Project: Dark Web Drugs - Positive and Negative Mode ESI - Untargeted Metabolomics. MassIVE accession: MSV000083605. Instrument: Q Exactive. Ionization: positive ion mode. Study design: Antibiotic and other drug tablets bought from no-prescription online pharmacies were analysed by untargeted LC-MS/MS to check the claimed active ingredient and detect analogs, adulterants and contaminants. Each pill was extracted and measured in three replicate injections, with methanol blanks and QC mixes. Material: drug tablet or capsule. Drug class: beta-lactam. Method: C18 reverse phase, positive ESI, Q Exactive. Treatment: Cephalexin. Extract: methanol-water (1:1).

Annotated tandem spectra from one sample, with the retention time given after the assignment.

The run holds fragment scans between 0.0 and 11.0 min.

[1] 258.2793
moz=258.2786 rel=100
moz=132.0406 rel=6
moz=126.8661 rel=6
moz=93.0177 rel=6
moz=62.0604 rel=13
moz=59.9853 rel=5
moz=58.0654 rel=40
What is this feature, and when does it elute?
Fragments: 62.0604 C2H8NO+, 58.0654 C3H8N+. The ion is C16H36NO+. Elutes at 309 s.

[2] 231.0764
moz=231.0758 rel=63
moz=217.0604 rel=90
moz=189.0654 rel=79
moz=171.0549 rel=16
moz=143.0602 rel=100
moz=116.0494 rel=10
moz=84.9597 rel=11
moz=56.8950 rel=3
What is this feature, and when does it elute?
Fragments: 217.0604 C11H9N2O3+, 189.0654 C10H9N2O2+, 171.0549 C10H7N2O+, 143.0602 C9H7N2+, 116.0494 C8H6N+. Likely formula C12H10N2O3 ([M+H]+, ion C12H11N2O3+). Elutes at 203 s.

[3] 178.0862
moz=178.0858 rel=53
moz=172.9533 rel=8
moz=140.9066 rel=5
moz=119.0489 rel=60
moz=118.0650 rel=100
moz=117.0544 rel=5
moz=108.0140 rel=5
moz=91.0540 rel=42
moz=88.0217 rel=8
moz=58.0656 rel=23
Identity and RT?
Fragment formulas: 119.0489 C8H7O+, 118.0650 C8H8N+, 91.0540 C7H7+. Likely formula C10H11NO2 ([M+H]+, ion C10H12NO2+). Elutes at 149 s.

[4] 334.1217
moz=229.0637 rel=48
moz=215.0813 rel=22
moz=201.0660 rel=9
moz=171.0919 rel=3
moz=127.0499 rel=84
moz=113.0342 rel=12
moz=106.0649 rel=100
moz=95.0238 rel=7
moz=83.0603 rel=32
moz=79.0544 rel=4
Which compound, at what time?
Fragments: 229.0637 C9H13N2O3S+, 127.0499 C5H7N2O2+, 106.0649 C7H8N+, 83.0603 C4H7N2+. C16H20N3O3S+ fits the precursor and fragments; [M+H]+ of C16H19N3O3S. Structure not assigned. Elutes at 135 s.

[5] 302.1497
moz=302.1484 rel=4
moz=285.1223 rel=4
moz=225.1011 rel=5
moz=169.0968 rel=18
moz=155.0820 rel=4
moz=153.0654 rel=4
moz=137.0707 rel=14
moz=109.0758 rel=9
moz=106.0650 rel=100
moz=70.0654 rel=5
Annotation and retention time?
Main product ions: 225.1011 C14H13N2O+, 169.0968 C8H13N2O2+, 137.0707 C7H9N2O+, 109.0758 C6H9N2+, 106.0650 C7H8N+, 70.0654 C4H8N+. Best ion formula, uncertain: C16H20N3O3+. Elutes at 146 s.

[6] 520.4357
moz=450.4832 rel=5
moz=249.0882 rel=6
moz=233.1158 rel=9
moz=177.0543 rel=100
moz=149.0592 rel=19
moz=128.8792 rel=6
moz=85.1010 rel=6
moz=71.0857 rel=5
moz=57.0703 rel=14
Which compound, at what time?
Likely formula C32H54O4 ([M+NH4]+, ion C32H58NO4+). Elutes at 480 s.

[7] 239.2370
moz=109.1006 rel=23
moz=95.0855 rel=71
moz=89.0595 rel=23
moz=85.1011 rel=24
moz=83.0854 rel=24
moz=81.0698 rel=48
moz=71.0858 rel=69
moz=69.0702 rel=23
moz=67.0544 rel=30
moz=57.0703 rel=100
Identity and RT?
Assigned ions: 95.0855 C7H11+, 81.0698 C6H9+, 71.0858 C5H11+, 57.0703 C4H9+. The ion is C16H31O+. Likely class: Fatty Acyls. Elutes at 381 s.

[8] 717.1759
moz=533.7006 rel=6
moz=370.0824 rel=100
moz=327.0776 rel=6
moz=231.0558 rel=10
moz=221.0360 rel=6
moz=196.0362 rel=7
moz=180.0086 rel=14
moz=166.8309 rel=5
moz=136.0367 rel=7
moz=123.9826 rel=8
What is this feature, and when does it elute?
Peaks explained: 196.0362 C10H7NNaO2+, 136.0367 C5H7NNaO2+, 123.9826 C3H3NNaOS+. Best ion formula, uncertain: C32H34N6NaO8S2+. Elutes at 130 s.
